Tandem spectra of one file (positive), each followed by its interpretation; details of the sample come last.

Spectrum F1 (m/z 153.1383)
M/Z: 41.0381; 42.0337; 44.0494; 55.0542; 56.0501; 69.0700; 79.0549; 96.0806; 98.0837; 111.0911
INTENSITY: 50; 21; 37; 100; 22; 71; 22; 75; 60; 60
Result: Composition C9H17N2+; not identified further. RT 19 s.
Peak formulas, by exact mass: 41.0381: C3H5+ (C6H12N2 lost) | 42.0337: C2H4N+ (C7H13N lost) | 44.0494: C2H6N+ (C7H11N lost) | 55.0542: C4H7+ (C5H10N2 lost) | 56.0501: C3H6N+ (C6H11N lost) | 69.0700: C5H9+ (C4H8N2 lost) | 79.0549: C6H7+ (C3H10N2 lost) | 96.0806: C6H10N+ (C3H7N lost) | 111.0911: C6H11N2+ (C3H6 lost)

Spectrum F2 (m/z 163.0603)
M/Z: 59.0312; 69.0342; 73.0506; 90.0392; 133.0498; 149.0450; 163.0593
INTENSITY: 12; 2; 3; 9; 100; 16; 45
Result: Composition C6H11O5+; not identified further. RT 152 s.
Peak formulas, by exact mass: 133.0498: C5H9O4+ (CH2O lost) | 149.0450: C5H9O5+ (CH2 lost) | 163.0593: C6H11O5+ (precursor)

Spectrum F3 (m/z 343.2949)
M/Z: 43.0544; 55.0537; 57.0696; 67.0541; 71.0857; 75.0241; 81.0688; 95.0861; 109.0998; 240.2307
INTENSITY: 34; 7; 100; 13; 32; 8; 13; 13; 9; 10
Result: [M+H]+ of Lauramidopropyl betaine (C19H38N2O3); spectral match. CCCCCCCCCCCC(=O)NCCC[N+](C)(C)CC(=O)[O-] Branching and double-bond position are not determined by this spectrum. RT 153 s.
Peak formulas, by exact mass: 43.0544: C3H7+ | 55.0537: C4H7+ | 57.0696: C4H9+ | 67.0541: C5H7+ | 71.0857: C5H11+ | 81.0688: C6H9+ | 95.0861: C7H11+ | 109.0998: C8H13+ | 240.2307: C15H30NO+ (C4H9NO2 lost)

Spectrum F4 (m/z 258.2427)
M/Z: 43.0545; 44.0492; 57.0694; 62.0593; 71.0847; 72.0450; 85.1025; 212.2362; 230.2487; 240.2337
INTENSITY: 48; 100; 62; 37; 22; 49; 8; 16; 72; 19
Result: Ion C15H32NO2+, likely [M+H]+ of C15H31NO2; structure open. RT 156 s.
Candidates for C15H31NO2 [M+H]+, with the chance of each: CCCCCCCCCCCCN(C=O)CCO (in silico) (0.12) | other (0.88)
Peak formulas, by exact mass: 43.0545: C3H7+ | 44.0492: C2H6N+ | 57.0694: C4H9+ | 62.0593: C2H8NO+ (C13H24O lost) | 71.0847: C5H11+ (C10H21NO2 lost) | 72.0450: C3H6NO+ (C12H26O lost) | 85.1025: C6H13+ (C9H19NO2 lost) | 212.2362: C14H30N+ (CH2O2 lost) | 230.2487: C14H32NO+ (CO lost) | 240.2337: C15H30NO+ (H2O lost)

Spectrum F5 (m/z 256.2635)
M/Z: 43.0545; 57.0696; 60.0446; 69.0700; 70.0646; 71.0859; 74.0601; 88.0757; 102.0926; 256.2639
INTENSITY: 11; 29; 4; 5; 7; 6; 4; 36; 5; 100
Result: C16H33NO, seen as [M+H]+. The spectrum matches 4-Dodecylmorpholine, C(CCCCCCCCC)CCN1CCOCC1 (MSI level 2). Chain isomers are possible. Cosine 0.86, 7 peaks. RT 159 s.
Peak formulas, by exact mass: 43.0545: C3H7+ | 57.0696: C4H9+ (C12H25NO lost) | 70.0646: C4H8N+ (C12H26O lost) | 71.0859: C5H11+ (C11H23NO lost) | 88.0757: C4H10NO+ (C12H24 lost) | 102.0926: C5H12NO+ (C11H22 lost) | 256.2639: C16H34NO+ (precursor)

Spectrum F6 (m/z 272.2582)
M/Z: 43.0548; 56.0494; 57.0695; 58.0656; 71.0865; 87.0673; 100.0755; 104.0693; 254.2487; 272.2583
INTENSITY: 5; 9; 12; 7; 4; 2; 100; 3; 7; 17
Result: Ion C16H34NO2+, likely [M+H]+ of C16H33NO2; structure open. RT 160 s.
Candidates for C16H33NO2 [M+H]+, with the chance of each: 4-dodecyl-4-oxidomorpholin-4-ium, CCCCCCCCCCCC[N+]1([O-])CCOCC1 (0.23) | other (0.77)
Peak formulas, by exact mass: 43.0548: C3H7+ | 56.0494: C3H6N+ | 57.0695: C4H9+ | 58.0656: C3H8N+ | 71.0865: C5H11+ | 100.0755: C5H10NO+ (C11H24O lost) | 254.2487: C16H32NO+ (H2O lost) | 272.2583: C16H34NO2+ (precursor)

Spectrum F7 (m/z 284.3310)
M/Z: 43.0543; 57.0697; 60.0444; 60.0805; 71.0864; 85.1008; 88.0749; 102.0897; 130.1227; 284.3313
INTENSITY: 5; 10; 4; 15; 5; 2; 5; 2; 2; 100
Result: Ion C19H42N+, likely [M]+ of C19H42N; structure open. RT 160 s.
Candidates for C19H42N [M]+, with the chance of each: cetrimonium, CCCCCCCCCCCCCCCC[N+](C)(C)C (0.16) | other (0.84)
Peak formulas, by exact mass: 43.0543: C3H7+ | 57.0697: C4H9+ | 60.0805: C3H10N+ | 71.0864: C5H11+ | 85.1008: C6H13+ (C13H29N lost) | 284.3313: C19H42N+ (precursor)

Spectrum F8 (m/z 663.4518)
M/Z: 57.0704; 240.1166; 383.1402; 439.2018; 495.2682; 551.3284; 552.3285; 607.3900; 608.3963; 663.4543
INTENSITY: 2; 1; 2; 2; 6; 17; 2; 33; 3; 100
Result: Tentative: Tris(2,4-di-tert-butylphenyl)phosphate (C42H63O4P, [M+H]+), CC(C)(C)c1ccc(OP(=O)(Oc2ccc(C(C)(C)C)cc2C(C)(C)C)Oc2ccc(C(C)(C)C)cc2C(C)(C)C)c(C(C)(C)C)c1, or a close isomer. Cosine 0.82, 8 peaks. RT 167 s.
Peak formulas, by exact mass: 383.1402: C22H24O4P+ | 439.2018: C26H32O4P+ | 495.2682: C30H40O4P+ (C12H24 lost) | 551.3284: C34H48O4P+ (C8H16 lost) | 607.3900: C38H56O4P+ (C4H8 lost) | 663.4543: C42H64O4P+ (precursor)

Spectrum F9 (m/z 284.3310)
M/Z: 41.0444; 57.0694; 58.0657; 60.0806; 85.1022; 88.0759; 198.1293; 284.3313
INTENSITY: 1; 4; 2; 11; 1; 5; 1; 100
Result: Ion C19H42N+, likely [M]+ of C19H42N; structure open. RT 181 s.
Candidates for C19H42N [M]+, with the chance of each: cetrimonium, CCCCCCCCCCCCCCCC[N+](C)(C)C (0.17) | other (0.83)
Peak formulas, by exact mass: 57.0694: C4H9+ | 58.0657: C3H8N+ | 60.0806: C3H10N+ | 85.1022: C6H13+ (C13H29N lost) | 284.3313: C19H42N+ (precursor)

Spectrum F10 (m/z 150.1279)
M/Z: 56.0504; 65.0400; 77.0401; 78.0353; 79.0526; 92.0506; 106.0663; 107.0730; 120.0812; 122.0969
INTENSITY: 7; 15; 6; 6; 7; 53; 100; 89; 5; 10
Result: Composition C10H16N+; not identified further. Class: Pyridines and derivatives. RT 187 s.
Peak formulas, by exact mass: 56.0504: C3H6N+ (C7H10 lost) | 65.0400: C5H5+ (C5H11N lost) | 77.0401: C6H5+ (C4H11N lost) | 78.0353: C5H4N+ (C5H12 lost) | 79.0526: C6H7+ (C4H9N lost) | 92.0506: C6H6N+ (C4H10 lost) | 106.0663: C7H8N+ (C3H8 lost) | 120.0812: C8H10N+ (C2H6 lost) | 122.0969: C8H12N+ (C2H4 lost)

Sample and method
MS platform: 6545 Q-TOF LC/MS
Run type: blank
Title: Phoenicin switch: Penicillium atrosanguineum on various growth media dataset 2
